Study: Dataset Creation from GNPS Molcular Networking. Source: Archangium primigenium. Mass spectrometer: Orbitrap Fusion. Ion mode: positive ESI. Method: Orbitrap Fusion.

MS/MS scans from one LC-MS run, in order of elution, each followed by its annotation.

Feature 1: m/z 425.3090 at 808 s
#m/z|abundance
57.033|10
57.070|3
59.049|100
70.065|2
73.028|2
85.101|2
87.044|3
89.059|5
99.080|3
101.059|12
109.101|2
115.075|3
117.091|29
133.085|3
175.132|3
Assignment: Formula C21H44O8, ion [M+H]+. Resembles PPG (7) (O(CC(C)O)C(C)COC(C)COC(C)COC(C)COC(C)COC(C)CO) but not peak for peak; possibly an isomer. Class: Organooxygen compounds.
Fragment ions: 175.132 = C9H19O3+; 117.091 = C6H13O2+; 115.075 = C6H11O2+; 99.080 = C6H11O+; 89.059 = C4H9O2+; 59.049 = C3H7O+; 57.033 = C3H5O+

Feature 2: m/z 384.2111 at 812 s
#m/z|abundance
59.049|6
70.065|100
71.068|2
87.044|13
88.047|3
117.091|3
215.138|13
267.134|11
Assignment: Likely formula C18H29N3O6 ([M+H]+, ion C18H30N3O6+). Estimated probability 0.94.
Fragment ions: 267.134 = C13H19N2O4+ (C5H11NO2 lost); 215.138 = C10H19N2O3+ (C8H11NO3 lost); 87.044 = C4H7O2+; 70.065 = C4H8N+; 59.049 = C3H7O+

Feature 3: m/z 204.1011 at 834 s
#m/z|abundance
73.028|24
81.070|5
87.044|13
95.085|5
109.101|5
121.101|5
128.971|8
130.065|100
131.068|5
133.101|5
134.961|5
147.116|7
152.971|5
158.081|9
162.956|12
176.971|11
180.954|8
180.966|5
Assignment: Likely formula C12H13NO2 ([M+H]+, ion C12H14NO2+). Estimated probability 0.99.
Fragment ions: 133.101 = C10H13+ (C2HNO2 lost); 130.065 = C9H8N+ (C3H6O2 lost); 121.101 = C9H13+ (C3HNO2 lost); 95.085 = C7H11+ (C5H3NO2 lost); 87.044 = C4H7O2+ (C8H7N lost); 81.070 = C6H9+ (C6H5NO2 lost); 73.028 = C3H5O2+ (C9H9N lost)

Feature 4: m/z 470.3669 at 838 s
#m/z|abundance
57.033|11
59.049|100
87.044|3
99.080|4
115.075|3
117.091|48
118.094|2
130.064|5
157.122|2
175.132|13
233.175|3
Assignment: Likely formula C23H48O8 ([M+NH4]+, ion C23H52NO8+). Likely class: Organooxygen compounds. Estimated probability 0.96.
Fragment ions: 175.132 = C9H19O3+; 117.091 = C6H13O2+; 59.049 = C3H7O+; 57.033 = C3H5O+
Possible structures for C23H48O8 [M+NH4]+ (probability): CCOCC(C)OCC(C)OCC(C)OCC(C)OCC(C)OCC(C)OCC(C)O: 0.19; CCOC(C)COC(C)COC(C)COC(C)COC(C)COC(C)COC(C)CO: 0.18; something else: 0.63

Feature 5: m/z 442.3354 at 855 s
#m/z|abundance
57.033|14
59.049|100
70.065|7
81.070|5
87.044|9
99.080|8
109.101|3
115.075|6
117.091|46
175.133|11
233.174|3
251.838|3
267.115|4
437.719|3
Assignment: [M+NH4]+ of C21H44O8: PPG (7), CC(O)COC(C)COC(C)COC(C)COC(C)COC(C)COC(C)CO, or an isomer much like it. Likely class: Organooxygen compounds. Estimated probability 0.95.
Fragment ions: 175.133 = C9H19O3+; 117.091 = C6H13O2+; 115.075 = C6H11O2+; 99.080 = C6H11O+; 87.044 = C4H7O2+; 81.070 = C6H9+; 59.049 = C3H7O+; 57.033 = C3H5O+
Possible structures for C21H44O8 [M+NH4]+ (probability): PPG (7), CC(O)COC(C)COC(C)COC(C)COC(C)COC(C)COC(C)CO: 0.42; CC(O)COCC(C)OCC(C)OCC(C)OCC(C)OCC(C)OCC(C)O: 0.03; something else: 0.55

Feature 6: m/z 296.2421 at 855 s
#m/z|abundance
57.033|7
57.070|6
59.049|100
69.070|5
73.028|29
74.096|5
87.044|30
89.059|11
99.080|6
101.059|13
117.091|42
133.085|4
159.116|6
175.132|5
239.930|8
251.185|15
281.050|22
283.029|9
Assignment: Likely formula C14H30O5 ([M+NH4]+, ion C14H34NO5+). Estimated probability 0.94.
Fragment ions: 251.185 = C12H27O5+ (C2H7N lost); 159.116 = C12H15+ (C2H19NO5 lost); 133.085 = C6H13O3+ (C8H21NO2 lost); 117.091 = C6H13O2+ (C8H21NO3 lost); 101.059 = C5H9O2+ (C9H25NO3 lost); 99.080 = C6H11O+ (C8H23NO4 lost); 89.059 = C4H9O2+; 87.044 = C4H7O2+; 73.028 = C3H5O2+; 69.070 = C5H9+; 59.049 = C3H7O+; 57.070 = C4H9+; 57.033 = C3H5O+

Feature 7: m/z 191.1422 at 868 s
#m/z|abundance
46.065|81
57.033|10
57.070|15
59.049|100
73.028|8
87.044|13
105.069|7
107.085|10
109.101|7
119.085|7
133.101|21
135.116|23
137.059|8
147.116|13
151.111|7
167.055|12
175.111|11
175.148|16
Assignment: The ion is C13H19O+. May be an in-source fragment. Estimated probability 0.91.
Fragment ions: 175.111 = C12H15O+ (CH4 lost); 151.111 = C10H15O+ (C3H4 lost); 147.116 = C11H15+ (C2H4O lost); 135.116 = C10H15+ (C3H4O lost); 133.101 = C10H13+ (C3H6O lost); 119.085 = C9H11+ (C4H8O lost); 109.101 = C8H13+ (C5H6O lost); 107.085 = C8H11+ (C5H8O lost); 105.069 = C8H9+ (C5H10O lost); 59.049 = C3H7O+ (C10H12 lost); 57.070 = C4H9+ (C9H10O lost); 57.033 = C3H5O+ (C10H14 lost)

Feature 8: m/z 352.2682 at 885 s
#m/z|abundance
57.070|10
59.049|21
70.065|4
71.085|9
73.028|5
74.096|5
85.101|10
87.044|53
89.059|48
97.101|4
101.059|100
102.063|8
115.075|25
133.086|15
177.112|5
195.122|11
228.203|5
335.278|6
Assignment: Likely formula C17H34O6 ([M+NH4]+, ion C17H38NO6+). Estimated probability 0.90.
Fragment ions: 195.122 = C8H19O5+ (C9H19NO lost); 177.112 = C8H17O4+ (C9H21NO2 lost); 133.086 = C6H13O3+; 115.075 = C6H11O2+; 101.059 = C5H9O2+; 97.101 = C7H13+; 89.059 = C4H9O2+; 87.044 = C4H7O2+; 85.101 = C6H13+; 73.028 = C3H5O2+; 71.085 = C5H11+; 59.049 = C3H7O+; 57.070 = C4H9+

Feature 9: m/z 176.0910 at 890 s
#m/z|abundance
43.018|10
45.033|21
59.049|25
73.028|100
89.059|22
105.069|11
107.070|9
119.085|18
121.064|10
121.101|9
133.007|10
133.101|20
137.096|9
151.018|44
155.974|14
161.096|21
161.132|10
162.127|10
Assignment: The ion is C7H14NO4+. Estimated probability 0.99.
Fragment ions: 107.070 = C4H11O3+ (C3H3NO lost); 89.059 = C4H9O2+ (C3H5NO2 lost); 73.028 = C3H5O2+ (C4H9NO2 lost); 59.049 = C3H7O+ (C4H7NO3 lost); 45.033 = C2H5O+ (C5H9NO3 lost); 43.018 = C2H3O+ (C5H11NO3 lost)

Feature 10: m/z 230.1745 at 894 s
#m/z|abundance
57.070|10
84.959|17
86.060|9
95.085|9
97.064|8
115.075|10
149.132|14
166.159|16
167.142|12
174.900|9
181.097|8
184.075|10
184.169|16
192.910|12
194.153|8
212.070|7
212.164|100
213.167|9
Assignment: The ion is C12H24NO3+. Estimated probability 0.99.
Fragment ions: 212.164 = C12H22NO2+ (H2O lost); 194.153 = C12H20NO+ (2 H2O lost); 184.169 = C11H22NO+ (CH2O2 lost); 167.142 = C11H19O+ (CH5NO2 lost); 166.159 = C11H20N+ (CH2O2 + H2O lost); 149.132 = C11H17+ (CH7NO3 lost); 115.075 = C6H11O2+ (C6H13NO lost); 97.064 = C6H9O+ (C6H15NO2 lost); 95.085 = C7H11+ (C5H13NO3 lost); 86.060 = C4H8NO+ (C8H16O2 lost); 57.070 = C4H9+ (C8H15NO3 lost)

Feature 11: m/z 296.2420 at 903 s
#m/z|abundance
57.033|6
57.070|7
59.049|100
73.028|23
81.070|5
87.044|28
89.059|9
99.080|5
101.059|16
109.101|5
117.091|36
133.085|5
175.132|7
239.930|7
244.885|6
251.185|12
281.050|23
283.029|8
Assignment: Likely formula C14H30O5 ([M+NH4]+, ion C14H34NO5+). Estimated probability 0.94.
Fragment ions: 251.185 = C12H27O5+ (C2H7N lost); 133.085 = C6H13O3+ (C8H21NO2 lost); 117.091 = C6H13O2+ (C8H21NO3 lost); 109.101 = C8H13+ (C6H21NO5 lost); 101.059 = C5H9O2+ (C9H25NO3 lost); 99.080 = C6H11O+ (C8H23NO4 lost); 89.059 = C4H9O2+; 87.044 = C4H7O2+; 81.070 = C6H9+; 73.028 = C3H5O2+; 59.049 = C3H7O+; 57.070 = C4H9+; 57.033 = C3H5O+

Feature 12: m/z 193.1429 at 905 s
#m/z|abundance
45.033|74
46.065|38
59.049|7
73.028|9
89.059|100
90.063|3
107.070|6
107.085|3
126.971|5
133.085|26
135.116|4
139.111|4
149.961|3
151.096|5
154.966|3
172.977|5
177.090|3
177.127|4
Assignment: Likely formula C9H20O4 ([M+H]+, ion C9H21O4+). Estimated probability 0.98.
Fragment ions: 151.096 = C6H15O4+ (C3H6 lost); 139.111 = C9H15O+ (3 H2O lost); 133.085 = C6H13O3+ (C3H8O lost); 107.070 = C4H11O3+ (C5H10O lost); 89.059 = C4H9O2+ (C5H12O2 lost); 73.028 = C3H5O2+ (C6H16O2 lost); 59.049 = C3H7O+ (C6H14O3 lost); 45.033 = C2H5O+ (C7H16O3 lost)

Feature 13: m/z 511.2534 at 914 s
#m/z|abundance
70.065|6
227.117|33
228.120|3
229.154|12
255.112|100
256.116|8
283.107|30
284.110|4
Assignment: Likely formula C27H34N4O6 ([M+H]+, ion C27H35N4O6+). Estimated probability 0.96.
Fragment ions: 283.107 = C16H15N2O3+; 255.112 = C15H15N2O2+; 229.154 = C11H21N2O3+; 227.117 = C14H15N2O+; 70.065 = C4H8N+

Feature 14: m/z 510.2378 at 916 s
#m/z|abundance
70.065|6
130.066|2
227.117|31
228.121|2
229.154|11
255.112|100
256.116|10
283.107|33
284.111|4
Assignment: No confident match or formula.

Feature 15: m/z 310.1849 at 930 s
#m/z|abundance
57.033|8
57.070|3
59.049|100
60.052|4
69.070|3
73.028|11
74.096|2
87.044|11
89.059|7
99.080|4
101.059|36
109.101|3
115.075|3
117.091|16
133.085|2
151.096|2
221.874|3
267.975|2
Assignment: Likely formula C13H24O7 ([M+NH4]+, ion C13H28NO7+). Estimated probability 0.96.
Fragment ions: 117.091 = C6H13O2+ (C7H15NO5 lost); 101.059 = C5H9O2+; 99.080 = C6H11O+; 89.059 = C4H9O2+; 87.044 = C4H7O2+; 73.028 = C3H5O2+; 59.049 = C3H7O+; 57.033 = C3H5O+

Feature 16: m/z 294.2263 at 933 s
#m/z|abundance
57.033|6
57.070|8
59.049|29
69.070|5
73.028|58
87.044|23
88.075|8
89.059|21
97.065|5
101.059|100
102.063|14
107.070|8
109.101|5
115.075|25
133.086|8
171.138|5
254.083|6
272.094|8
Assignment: Likely formula C14H28O5 ([M+NH4]+, ion C14H32NO5+). Estimated probability 0.96.
Fragment ions: 133.086 = C6H13O3+ (C8H19NO2 lost); 115.075 = C6H11O2+ (C8H21NO3 lost); 109.101 = C8H13+ (C6H19NO5 lost); 107.070 = C4H11O3+ (C10H21NO2 lost); 101.059 = C5H9O2+ (C9H23NO3 lost); 97.065 = C6H9O+ (C8H23NO4 lost); 89.059 = C4H9O2+; 87.044 = C4H7O2+; 73.028 = C3H5O2+; 69.070 = C5H9+; 59.049 = C3H7O+; 57.070 = C4H9+; 57.033 = C3H5O+

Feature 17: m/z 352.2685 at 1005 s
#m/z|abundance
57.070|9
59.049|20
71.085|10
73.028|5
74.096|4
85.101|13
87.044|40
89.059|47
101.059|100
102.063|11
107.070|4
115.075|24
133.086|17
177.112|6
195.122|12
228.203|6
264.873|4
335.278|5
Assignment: Likely formula C17H34O6 ([M+NH4]+, ion C17H38NO6+). Estimated probability 0.90.
Fragment ions: 195.122 = C8H19O5+ (C9H19NO lost); 177.112 = C8H17O4+ (C9H21NO2 lost); 133.086 = C6H13O3+; 115.075 = C6H11O2+; 107.070 = C4H11O3+; 101.059 = C5H9O2+; 89.059 = C4H9O2+; 87.044 = C4H7O2+; 85.101 = C6H13+; 73.028 = C3H5O2+; 71.085 = C5H11+; 59.049 = C3H7O+; 57.070 = C4H9+

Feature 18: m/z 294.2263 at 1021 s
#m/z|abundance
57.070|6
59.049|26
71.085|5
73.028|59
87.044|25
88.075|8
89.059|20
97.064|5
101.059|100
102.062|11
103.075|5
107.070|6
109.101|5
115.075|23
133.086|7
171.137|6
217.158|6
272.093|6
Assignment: Likely formula C14H28O5 ([M+NH4]+, ion C14H32NO5+). Estimated probability 0.96.
Fragment ions: 133.086 = C6H13O3+ (C8H19NO2 lost); 115.075 = C6H11O2+ (C8H21NO3 lost); 109.101 = C8H13+ (C6H19NO5 lost); 107.070 = C4H11O3+ (C10H21NO2 lost); 103.075 = C5H11O2+ (C9H21NO3 lost); 101.059 = C5H9O2+ (C9H23NO3 lost); 97.064 = C6H9O+ (C8H23NO4 lost); 89.059 = C4H9O2+; 87.044 = C4H7O2+; 73.028 = C3H5O2+; 71.085 = C5H11+; 59.049 = C3H7O+; 57.070 = C4H9+

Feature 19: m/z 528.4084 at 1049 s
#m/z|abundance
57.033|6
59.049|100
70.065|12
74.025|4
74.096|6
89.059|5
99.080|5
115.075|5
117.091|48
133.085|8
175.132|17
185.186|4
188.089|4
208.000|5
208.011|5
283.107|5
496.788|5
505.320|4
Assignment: Likely formula C26H54O9 ([M+NH4]+, ion C26H58NO9+). Likely class: Organooxygen compounds. Estimated probability 0.92.
Fragment ions: 175.132 = C9H19O3+; 133.085 = C6H13O3+; 117.091 = C6H13O2+; 115.075 = C6H11O2+; 99.080 = C6H11O+; 89.059 = C4H9O2+; 59.049 = C3H7O+; 57.033 = C3H5O+
Possible structures for C26H54O9 [M+NH4]+ (probability): CCOC(C)COC(C)COC(C)COC(C)COC(C)COC(C)COC(C)COC(C)CO: 0.19; CCOCC(C)OCC(C)OCC(C)OCC(C)OCC(C)OCC(C)OCC(C)OCC(C)O: 0.19; something else: 0.62

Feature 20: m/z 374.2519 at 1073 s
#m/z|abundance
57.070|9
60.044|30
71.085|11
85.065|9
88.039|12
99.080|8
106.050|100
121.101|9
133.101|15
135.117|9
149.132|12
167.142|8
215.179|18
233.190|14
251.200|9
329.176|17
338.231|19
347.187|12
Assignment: Likely formula C19H35NO6 ([M+H]+, ion C19H36NO6+). Estimated probability 0.96.
Fragment ions: 338.231 = C19H32NO4+ (2 H2O lost); 251.200 = C16H27O2+ (C3H9NO4 lost); 233.190 = C16H25O+ (C3H11NO5 lost); 215.179 = C16H23+ (C3H13NO6 lost); 167.142 = C11H19O+; 149.132 = C11H17+; 135.117 = C10H15+; 133.101 = C10H13+; 121.101 = C9H13+; 106.050 = C3H8NO3+; 99.080 = C6H11O+; 88.039 = C3H6NO2+; 85.065 = C5H9O+; 71.085 = C5H11+; 60.044 = C2H6NO+; 57.070 = C4H9+

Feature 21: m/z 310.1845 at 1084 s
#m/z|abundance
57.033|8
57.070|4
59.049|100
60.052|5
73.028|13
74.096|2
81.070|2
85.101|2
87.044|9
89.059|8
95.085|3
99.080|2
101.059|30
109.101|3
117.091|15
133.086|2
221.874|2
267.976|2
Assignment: Likely formula C13H24O7 ([M+NH4]+, ion C13H28NO7+). Estimated probability 0.95.
Fragment ions: 117.091 = C6H13O2+ (C7H15NO5 lost); 101.059 = C5H9O2+; 89.059 = C4H9O2+; 87.044 = C4H7O2+; 73.028 = C3H5O2+; 59.049 = C3H7O+; 57.033 = C3H5O+

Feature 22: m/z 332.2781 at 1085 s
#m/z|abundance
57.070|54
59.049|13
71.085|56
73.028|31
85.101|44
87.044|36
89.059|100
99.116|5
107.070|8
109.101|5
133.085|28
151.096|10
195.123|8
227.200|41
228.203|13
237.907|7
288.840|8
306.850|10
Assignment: The ion is C18H38NO4+. Another ion of the same compound would help confirm this. Estimated probability 0.91.
Fragment ions: 227.200 = C14H27O2+ (C4H11NO2 lost); 151.096 = C6H15O4+ (C12H23N lost); 109.101 = C8H13+; 107.070 = C4H11O3+; 99.116 = C7H15+; 87.044 = C4H7O2+; 85.101 = C6H13+; 73.028 = C3H5O2+; 71.085 = C5H11+; 59.049 = C3H7O+; 57.070 = C4H9+

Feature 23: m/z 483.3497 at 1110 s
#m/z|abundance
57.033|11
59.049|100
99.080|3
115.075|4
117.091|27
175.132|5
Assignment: Neutral formula C24H50O9 ([M+H]+); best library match PPG (8), SMILES CC(O)COC(C)COC(C)COC(C)COC(C)COC(C)COC(C)COC(C)CO. Belongs to Organic oxygen compounds > Organooxygen compounds.
Fragment ions: 175.132 = C9H19O3+; 117.091 = C6H13O2+; 115.075 = C6H11O2+; 99.080 = C6H11O+; 59.049 = C3H7O+; 57.033 = C3H5O+

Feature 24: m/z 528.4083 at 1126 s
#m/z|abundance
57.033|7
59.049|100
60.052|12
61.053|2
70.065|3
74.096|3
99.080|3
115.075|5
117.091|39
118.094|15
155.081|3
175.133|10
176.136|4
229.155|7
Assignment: Likely formula C26H54O9 ([M+NH4]+, ion C26H58NO9+). Likely class: Organooxygen compounds. Estimated probability 0.92.
Fragment ions: 175.133 = C9H19O3+; 117.091 = C6H13O2+; 115.075 = C6H11O2+; 59.049 = C3H7O+; 57.033 = C3H5O+
Possible structures for C26H54O9 [M+NH4]+ (probability): CCOC(C)COC(C)COC(C)COC(C)COC(C)COC(C)COC(C)COC(C)CO: 0.19; CCOCC(C)OCC(C)OCC(C)OCC(C)OCC(C)OCC(C)OCC(C)OCC(C)O: 0.19; something else: 0.62

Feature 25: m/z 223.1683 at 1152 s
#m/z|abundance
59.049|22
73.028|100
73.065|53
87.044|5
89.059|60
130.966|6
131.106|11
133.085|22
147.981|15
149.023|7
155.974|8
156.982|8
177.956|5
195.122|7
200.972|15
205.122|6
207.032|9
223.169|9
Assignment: Likely formula C14H22O2 ([M+H]+, ion C14H23O2+). Estimated probability 0.97.
Fragment ions: 223.169 = C14H23O2+ (precursor); 131.106 = C7H15O2+ (C7H8 lost); 87.044 = C4H7O2+ (C10H16 lost); 73.065 = C4H9O+ (C10H14O lost); 73.028 = C3H5O2+ (C11H18 lost); 59.049 = C3H7O+ (C11H16O lost)

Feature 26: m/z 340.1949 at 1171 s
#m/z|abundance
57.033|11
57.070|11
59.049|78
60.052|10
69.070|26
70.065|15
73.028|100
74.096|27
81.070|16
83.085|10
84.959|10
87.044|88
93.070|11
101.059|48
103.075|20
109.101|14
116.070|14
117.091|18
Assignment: The ion is C14H30NO8+. Estimated probability 0.97.
Fragment ions: 117.091 = C6H13O2+; 109.101 = C8H13+; 103.075 = C5H11O2+; 101.059 = C5H9O2+; 93.070 = C7H9+; 87.044 = C4H7O2+; 83.085 = C6H11+; 81.070 = C6H9+; 73.028 = C3H5O2+; 69.070 = C5H9+; 59.049 = C3H7O+; 57.070 = C4H9+; 57.033 = C3H5O+

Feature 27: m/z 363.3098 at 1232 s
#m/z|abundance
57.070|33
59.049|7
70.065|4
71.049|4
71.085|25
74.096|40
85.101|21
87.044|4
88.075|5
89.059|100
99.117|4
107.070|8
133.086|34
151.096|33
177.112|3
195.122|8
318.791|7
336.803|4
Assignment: The ion is C20H43O5+. Likely class: Organooxygen compounds. Estimated probability 0.99.
Fragment ions: 195.122 = C8H19O5+ (C12H24 lost); 151.096 = C6H15O4+; 107.070 = C4H11O3+; 85.101 = C6H13+; 71.085 = C5H11+; 59.049 = C3H7O+; 57.070 = C4H9+

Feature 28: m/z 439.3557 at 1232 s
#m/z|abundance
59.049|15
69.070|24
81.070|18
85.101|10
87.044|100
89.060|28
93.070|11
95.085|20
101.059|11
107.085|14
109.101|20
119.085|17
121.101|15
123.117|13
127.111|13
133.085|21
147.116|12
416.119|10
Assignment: The ion is C30H47O2+. Estimated probability 1.00.
Fragment ions: 147.116 = C11H15+; 127.111 = C8H15O+; 123.117 = C9H15+; 121.101 = C9H13+; 119.085 = C9H11+; 109.101 = C8H13+; 107.085 = C8H11+; 101.059 = C5H9O2+; 95.085 = C7H11+; 93.070 = C7H9+; 87.044 = C4H7O2+; 85.101 = C6H13+; 81.070 = C6H9+; 69.070 = C5H9+; 59.049 = C3H7O+

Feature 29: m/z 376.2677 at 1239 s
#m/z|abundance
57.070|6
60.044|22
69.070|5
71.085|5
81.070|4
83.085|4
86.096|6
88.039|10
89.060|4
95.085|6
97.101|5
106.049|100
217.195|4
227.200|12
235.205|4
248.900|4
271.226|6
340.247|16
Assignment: Likely formula C19H37NO6 ([M+H]+, ion C19H38NO6+). Estimated probability 0.99.
Fragment ions: 340.247 = C19H34NO4+ (2 H2O lost); 271.226 = C16H31O3+ (C3H7NO3 lost); 235.205 = C16H27O+ (C3H11NO5 lost); 227.200 = C14H27O2+ (C5H11NO4 lost); 217.195 = C16H25+ (C3H13NO6 lost); 106.049 = C3H8NO3+; 97.101 = C7H13+; 95.085 = C7H11+; 88.039 = C3H6NO2+; 86.096 = C5H12N+; 83.085 = C6H11+; 71.085 = C5H11+; 69.070 = C5H9+; 60.044 = C2H6NO+; 57.070 = C4H9+
